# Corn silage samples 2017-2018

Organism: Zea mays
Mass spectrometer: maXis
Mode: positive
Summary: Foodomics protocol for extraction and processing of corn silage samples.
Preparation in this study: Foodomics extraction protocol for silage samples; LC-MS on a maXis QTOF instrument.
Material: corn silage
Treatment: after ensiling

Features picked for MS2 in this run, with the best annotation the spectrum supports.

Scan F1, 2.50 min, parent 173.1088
**High, > 20 %** 144.082 [C10H10N+]
**Mid, 5–20 %** 143.074	145.085
**Low, ≤ 5 %** 103.056	117.069	128.050 [C9H6N+]	155.061
Annotation: Composition C11H13N2+; not identified further.

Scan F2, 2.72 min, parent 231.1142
**High, > 20 %** 143.075	158.098 [C11H12N+]	168.082 [C12H10N+]
**Mid, 5–20 %** 118.066 [C8H8N+]	130.066 [C9H8N+ indolylmethyl (quinolinium)]	144.079	146.061 [C9H8NO+]	154.066 [C11H8N+]	156.082 [C11H10N+]	157.089	159.102	169.088	181.098	188.072 [C11H10NO2+]
**Low, ≤ 5 %** 115.055	125.072	131.071	142.067 [C10H8N+]	155.072	167.074	172.076	214.086
Annotation: Tetrahydroharman-3-carboxylic acid, C13H14N2O2, [M+H]+, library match (level 2). SMILES CC1NC(C(=O)O)Cc2c1[nH]c1ccccc21

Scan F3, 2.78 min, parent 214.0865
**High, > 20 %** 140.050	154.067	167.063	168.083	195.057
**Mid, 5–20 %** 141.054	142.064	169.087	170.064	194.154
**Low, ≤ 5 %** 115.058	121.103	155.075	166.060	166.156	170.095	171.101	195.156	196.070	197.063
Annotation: Unassigned.

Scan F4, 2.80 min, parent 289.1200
**High, > 20 %** 129.104	168.082 [C12H10N+]	170.098 [C12H12N+]
**Mid, 5–20 %** 72.082 [C4H10N+]	86.099 [C5H12N+]	130.066 [C9H8N+]	144.083 [C10H10N+]	145.029 [C9H5O2+]	146.059	156.081 [C11H10N+]	167.074	169.087	171.100	177.056 [C10H9O3+]	180.082 [C13H10N+]	182.097 [C13H12N+]	184.076 [C12H10NO+]	198.091	210.092 [C14H12NO+]	216.103 [C13H14NO2+]	226.089 [C14H12NO2+]	272.093 [C15H14NO4+]
Annotation: Ion C15H17N2O4+, likely [M+H]+ of C15H16N2O4; structure open.
Ranked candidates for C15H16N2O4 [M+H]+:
  0.49 O=C(O)CCC1NC(C(=O)O)Cc2c1[nH]c1ccccc21
  0.09 O=C(O)CCC1(C(=O)O)NCCc2c1[nH]c1ccccc21
  0.42 something else

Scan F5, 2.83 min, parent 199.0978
**High, > 20 %** 91.055 [C7H7+]	121.066 [C8H9O+]	123.045 [C7H7O2+]	125.024 [C6H5O3+]	133.028 [C8H5O2+]	137.061 [C8H9O2+]	140.048	151.041 [C8H7O3+]	166.064
**Mid, 5–20 %** 77.040 [C6H5+]	95.050 [C6H7O+]	97.029 [C5H5O2+]	103.055 [C8H7+]	119.049 [C8H7O+]	126.028	134.033	138.067	141.051	147.044 [C9H7O2+]	148.051	181.051	181.087 [C10H13O3+]
Annotation: Ion C10H15O4+, likely [M+H]+ of C10H14O4; structure open.
Ranked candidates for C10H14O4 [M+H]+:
  0.10 1-(4-hydroxy-3,5-dimethoxyphenyl)ethanol, COc1cc(C(C)O)cc(OC)c1O
  0.04 2-(2'-hydroxypropyl)-4-methoxyl-1,3-benzenediol, COc1ccc(O)c(CC(C)O)c1O
  0.86 something else

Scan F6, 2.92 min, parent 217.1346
**High, > 20 %** 120.082 [C8H10N+]	144.083 [C10H10N+]	155.073	170.097 [C12H12N+]
**Mid, 5–20 %** 91.056 [C7H7+]	103.056 [C8H7+]	107.054	115.054 [C9H7+]	128.062	129.070 [C10H9+]	143.086 [C11H11+]	145.087	146.096	154.071	156.081 [C11H10N+]	158.098 [C11H12N+]	168.085	169.092	170.063	171.102	200.110 [C13H14NO+]
**Low, ≤ 5 %** 105.074
Annotation: Ion C13H17N2O+, likely [M+H]+ of C13H16N2O; structure open.

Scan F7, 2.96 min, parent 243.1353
**High, > 20 %** 84.046 [C4H6NO+]	86.098 [C5H12N+]	132.103 [C6H14NO2+]
**Mid, 5–20 %** 197.129 [C10H17N2O2+]
**Low, ≤ 5 %** 85.050	87.101	107.049 [C7H7O+]	123.083	129.068	159.011	195.035
Annotation: Level 3: related to the [M+H]+ ion of Pro-ile, CCC(C)C(NC(=O)C1CCCN1)C(=O)O, with +O -H2 (+13.9793 Da). (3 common, 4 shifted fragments) Formula C11H18N2O4, [M+H]+. Likely change: CH2 oxidized to a carbonyl. The scaffold is a hypothesis.

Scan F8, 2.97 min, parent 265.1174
**High, > 20 %** 116.071 [C5H10NO2+]	120.082 [C8H10N+]
**Mid, 5–20 %** 71.015 [C3H3O2+]	86.097 [C5H12N+]	91.056 [C7H7+]	95.087 [C7H11+]	103.055 [C8H7+]	104.062	105.073	107.049 [C7H7O+]	117.041	123.082 [C8H11O+]	145.030 [C9H5O2+]	158.117	159.121	161.062 [C10H9O2+]	164.109 [C10H14NO+]	169.089	174.093 [C11H12NO+]	192.996	195.042	265.121 [C11H18N2NaO4+ (precursor)]
Annotation: Composition C11H18N2NaO4+; not identified further. Likely class: Carboxylic acids and derivatives. This ion alone may not settle the call.
